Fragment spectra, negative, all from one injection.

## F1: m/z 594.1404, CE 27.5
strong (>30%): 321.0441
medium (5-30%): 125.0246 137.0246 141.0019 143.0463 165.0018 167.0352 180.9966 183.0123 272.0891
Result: The ion is C25H28N3O12S-.
Annotated peaks: 125.0246 C6H5O3-; 137.0246 C7H5O3-; 141.0019 C6H5O2S-; 143.0463 C5H7N2O3-; 165.0018 C8H5O2S-; 167.0352 C8H7O4-; 180.9966 C8H5O3S-; 183.0123 C8H7O3S-; 272.0891 C10H14N3O6-; 321.0441 C15H13O6S-

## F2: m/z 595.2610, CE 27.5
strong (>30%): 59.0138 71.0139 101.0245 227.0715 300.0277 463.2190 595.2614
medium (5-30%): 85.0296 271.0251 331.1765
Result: Best ion formula, uncertain: C26H43O15-.
Annotated peaks: 59.0138 C2H3O2-; 71.0139 C3H3O2-; 85.0296 C4H5O2-; 101.0245 C4H5O3-; 227.0715 C14H11O3-; 300.0277 C15H8O7-•; 331.1765 C16H27O7-; 463.2190 C21H35O11-; 595.2614 C26H43O15- precursor

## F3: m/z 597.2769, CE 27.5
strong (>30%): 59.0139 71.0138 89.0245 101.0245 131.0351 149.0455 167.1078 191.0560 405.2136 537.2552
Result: The ion is C26H45O15-.
Annotated peaks: 59.0139 C2H3O2-; 71.0138 C3H3O2-; 89.0245 C3H5O3-; 101.0245 C4H5O3-; 131.0351 C5H7O4-; 149.0455 C5H9O5-; 167.1078 C10H15O2-; 191.0560 C7H11O6-; 405.2136 C19H33O9-; 537.2552 C24H41O13- loss of C2H4O2

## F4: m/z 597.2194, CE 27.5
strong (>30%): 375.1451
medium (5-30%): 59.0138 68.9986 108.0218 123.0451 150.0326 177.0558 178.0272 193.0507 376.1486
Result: C28H37O14-; most likely C26H34O12 as [M+CH3COO]-. No structure assigned.
Possible structures for C26H34O12 [M+CH3COO]- (probability): COc1cc(CCCO)ccc1OC(CO)C(=O)c1ccc(OC2OC(CO)C(O)C(O)C2O)c(OC)c1 (in silico) (10%); other (90%)
Annotated peaks: 59.0138 C2H3O2-; 68.9986 C3HO2-; 108.0218 C6H4O2-•; 123.0451 C7H7O2-; 177.0558 C10H9O3-; 178.0272 C9H6O4-•; 193.0507 C10H9O4-; 375.1451 C20H23O7-

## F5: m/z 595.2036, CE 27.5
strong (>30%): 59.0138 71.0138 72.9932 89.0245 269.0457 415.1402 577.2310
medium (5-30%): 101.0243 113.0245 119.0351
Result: The ion is C28H35O14-.
Annotated peaks: 59.0138 C2H3O2-; 71.0138 C3H3O2-; 72.9932 C2HO3-; 89.0245 C3H5O3-; 101.0243 C4H5O3-; 113.0245 C5H5O3-; 119.0351 C4H7O4-; 269.0457 C15H9O5-; 415.1402 C22H23O8-

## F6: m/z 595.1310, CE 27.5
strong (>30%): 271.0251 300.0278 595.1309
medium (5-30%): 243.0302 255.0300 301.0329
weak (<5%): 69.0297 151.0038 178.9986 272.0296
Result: C26H27O16-; most likely C26H28O16 as [M-H]-. No structure assigned. Class: Flavonoids.
Possible structures for C26H28O16 [M-H]- (probability): Quercetin 3-sambubioside, O=c1c(OC2OC(CO)C(O)C(O)C2OC2OCC(O)C(O)C2O)c(-c2ccc(O)c(O)c2)oc2cc(O)cc(O)c12 (20%); O=c1c(OC2OC(CO)C(O)C(O)C2OC2OC(CO)C(O)C2O)c(-c2ccc(O)c(O)c2)oc2cc(O)cc(O)c12 (10%); O=c1c(OC2OC(CO)C(O)C2OC2OC(CO)C(O)C(O)C2O)c(-c2ccc(O)c(O)c2)oc2cc(O)cc(O)c12 (4%); other (66%)
Annotated peaks: 243.0302 C13H7O5-; 300.0278 C15H8O7-•; 595.1309 C26H27O16- precursor

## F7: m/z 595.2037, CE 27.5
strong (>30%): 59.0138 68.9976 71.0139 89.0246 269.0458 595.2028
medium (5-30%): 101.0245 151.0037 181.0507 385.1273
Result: C28H35O14-; most likely C28H36O14 as [M-H]-. No structure assigned.
Possible structures for C27H34O12 [M+HCOO]- (probability): Dehydroborapetoside B, COC(=O)C1=CC(O)CC2C3(C)CC(c4ccoc4)OC(=O)C3=CC(OC3OC(CO)C(O)C(O)C3O)C12C (10%); other (90%)
Annotated peaks: 59.0138 C2H3O2-; 68.9976 C3HO2-; 71.0139 C3H3O2-; 89.0246 C3H5O3-; 101.0245 C4H5O3-; 181.0507 C9H9O4-; 269.0458 C15H9O5-; 595.2028 C28H35O14- precursor

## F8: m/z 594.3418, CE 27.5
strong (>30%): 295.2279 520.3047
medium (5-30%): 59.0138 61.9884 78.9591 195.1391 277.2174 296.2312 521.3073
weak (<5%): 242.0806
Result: The ion is C28H53NO10P-. Class: Glycerophospholipids.
Annotated peaks: 59.0138 C2H3O2-; 78.9591 O3P-; 195.1391 C12H19O2-; 242.0806 C7H17NO6P-; 277.2174 C18H29O2-; 295.2279 C18H31O3-; 520.3047 C25H47NO8P- loss of C3H6O2

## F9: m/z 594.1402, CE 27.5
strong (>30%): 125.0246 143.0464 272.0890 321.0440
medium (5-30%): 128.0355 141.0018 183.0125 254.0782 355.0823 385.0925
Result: The ion is C25H28N3O12S-. Class: Carboxylic acids and derivatives.
Annotated peaks: 125.0246 C6H5O3-; 128.0355 C5H6NO3-; 141.0018 C6H5O2S-; 143.0464 C5H7N2O3-; 183.0125 C8H7O3S-; 254.0782 C10H12N3O5-; 272.0890 C10H14N3O6-; 321.0440 C15H13O6S-

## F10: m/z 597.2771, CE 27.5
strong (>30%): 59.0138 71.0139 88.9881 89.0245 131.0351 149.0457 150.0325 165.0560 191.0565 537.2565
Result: The ion is C26H45O15-.
Annotated peaks: 59.0138 C2H3O2-; 71.0139 C3H3O2-; 88.9881 C2HO4-; 89.0245 C3H5O3-; 131.0351 C5H7O4-; 149.0457 C5H9O5-; 150.0325 C8H6O3-•; 165.0560 C9H9O3-; 191.0565 C7H11O6-; 537.2565 C24H41O13- loss of C2H4O2

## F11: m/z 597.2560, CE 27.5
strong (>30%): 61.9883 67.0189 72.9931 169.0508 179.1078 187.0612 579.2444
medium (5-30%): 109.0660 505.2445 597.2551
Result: The ion is C29H41O13-.
Annotated peaks: 67.0189 C4H3O-; 72.9931 C2HO3-; 109.0660 C7H9O-; 169.0508 C8H9O4-; 179.1078 C11H15O2-; 187.0612 C8H11O5-; 505.2445 C27H37O9- loss of C2H4O4; 579.2444 C29H39O12- loss of H2O; 597.2551 C29H41O13- precursor

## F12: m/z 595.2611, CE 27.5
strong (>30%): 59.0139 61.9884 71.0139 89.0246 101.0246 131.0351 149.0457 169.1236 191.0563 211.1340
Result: Best ion formula, uncertain: C26H43O15-.
Annotated peaks: 59.0139 C2H3O2-; 71.0139 C3H3O2-; 89.0246 C3H5O3-; 101.0246 C4H5O3-; 131.0351 C5H7O4-; 149.0457 C5H9O5-; 169.1236 C10H17O2-; 191.0563 C7H11O6-; 211.1340 C12H19O3-

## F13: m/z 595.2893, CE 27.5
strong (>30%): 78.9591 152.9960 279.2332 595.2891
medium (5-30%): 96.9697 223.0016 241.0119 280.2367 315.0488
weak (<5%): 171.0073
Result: Fragments are those of a lysophosphatidylinositol. Mass fits LPI 18:2, C27H49O12P, as [M-H]-.
Annotated peaks: 78.9591 O3P-; 96.9697 H2O4P-; 152.9960 C3H6O5P-; 223.0016 C6H8O7P-; 241.0119 C6H10O8P-; 279.2332 C18H31O2-; 315.0488 C9H16O10P-; 595.2891 C27H48O12P- precursor

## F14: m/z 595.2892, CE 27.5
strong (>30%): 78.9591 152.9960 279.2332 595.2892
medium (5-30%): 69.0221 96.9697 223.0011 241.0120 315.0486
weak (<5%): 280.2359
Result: lysophosphatidylinositol; LPI 18:2; C27H49O12P; [M-H]-. Double-bond position and branching are not determined.
Annotated peaks: 78.9591 O3P-; 96.9697 H2O4P-; 152.9960 C3H6O5P-; 223.0011 C6H8O7P-; 241.0120 C6H10O8P-; 279.2332 C18H31O2-; 315.0486 C9H16O10P-; 595.2892 C27H48O12P- precursor

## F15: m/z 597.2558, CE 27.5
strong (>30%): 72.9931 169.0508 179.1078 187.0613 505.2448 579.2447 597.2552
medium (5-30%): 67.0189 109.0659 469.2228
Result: The ion is C29H41O13-.
Annotated peaks: 67.0189 C4H3O-; 72.9931 C2HO3-; 109.0659 C7H9O-; 169.0508 C8H9O4-; 179.1078 C11H15O2-; 187.0613 C8H11O5-; 469.2228 C27H33O7-; 505.2448 C27H37O9- loss of C2H4O4; 579.2447 C29H39O12- loss of H2O; 597.2552 C29H41O13- precursor

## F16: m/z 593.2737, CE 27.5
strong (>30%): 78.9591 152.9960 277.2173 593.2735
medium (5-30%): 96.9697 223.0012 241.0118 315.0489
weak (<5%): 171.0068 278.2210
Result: Level 3: LPI 18:3 | C27H47O12P | [M-H]-.
Annotated peaks: 78.9591 O3P-; 96.9697 H2O4P-; 152.9960 C3H6O5P-; 223.0012 C6H8O7P-; 241.0118 C6H10O8P-; 277.2173 C18H29O2-; 315.0489 C9H16O10P-; 593.2735 C27H46O12P- precursor

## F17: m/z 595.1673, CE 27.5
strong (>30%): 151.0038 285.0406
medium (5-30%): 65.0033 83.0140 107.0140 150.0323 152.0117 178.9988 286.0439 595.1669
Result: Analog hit: Astilbin | CC1OC(OC2C(=O)c3c(O)cc(O)cc3OC2c2ccc(O)c(O)c2)C(O)C(O)C1O | [M-H]- | delta +146.0579 | +C6H10O4. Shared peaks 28, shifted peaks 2. Likely C27H32O15, observed as [M-H]-. The scaffold is a hypothesis.
Annotated peaks: 65.0033 C4HO-; 83.0140 C4H3O2-; 150.0323 C8H6O3-•; 152.0117 C7H4O4-•; 285.0406 C15H9O6-; 595.1669 C27H31O15- precursor

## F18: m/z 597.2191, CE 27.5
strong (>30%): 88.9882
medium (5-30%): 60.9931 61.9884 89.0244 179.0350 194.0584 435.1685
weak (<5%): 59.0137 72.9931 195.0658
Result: The ion is C28H37O14-.
Annotated peaks: 59.0137 C2H3O2-; 60.9931 CHO3-; 72.9931 C2HO3-; 88.9882 C2HO4-; 89.0244 C3H5O3-; 179.0350 C9H7O4-

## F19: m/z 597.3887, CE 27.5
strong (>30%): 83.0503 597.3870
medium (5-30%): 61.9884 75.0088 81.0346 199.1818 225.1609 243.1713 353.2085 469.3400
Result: The ion is C30H53N4O8-.
Annotated peaks: 75.0088 C2H3O3-; 81.0346 C5H5O-; 83.0503 C5H7O-; 199.1818 C11H23N2O-; 225.1609 C12H21N2O2-; 243.1713 C12H23N2O3-; 353.2085 C18H29N2O5-; 469.3400 C24H45N4O5-; 597.3870 C30H53N4O8- precursor

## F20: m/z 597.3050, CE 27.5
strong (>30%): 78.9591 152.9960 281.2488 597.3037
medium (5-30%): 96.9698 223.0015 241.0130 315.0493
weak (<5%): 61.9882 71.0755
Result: Level 3: LPI 18:1 | C27H51O12P | [M-H]-.
Annotated peaks: 78.9591 O3P-; 96.9698 H2O4P-; 152.9960 C3H6O5P-; 223.0015 C6H8O7P-; 241.0130 C6H10O8P-; 281.2488 C18H33O2-; 315.0493 C9H16O10P-; 597.3037 C27H50O12P- precursor

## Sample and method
Study organism: Schisandra chinensis
Acquired on: Q Exactive
Project: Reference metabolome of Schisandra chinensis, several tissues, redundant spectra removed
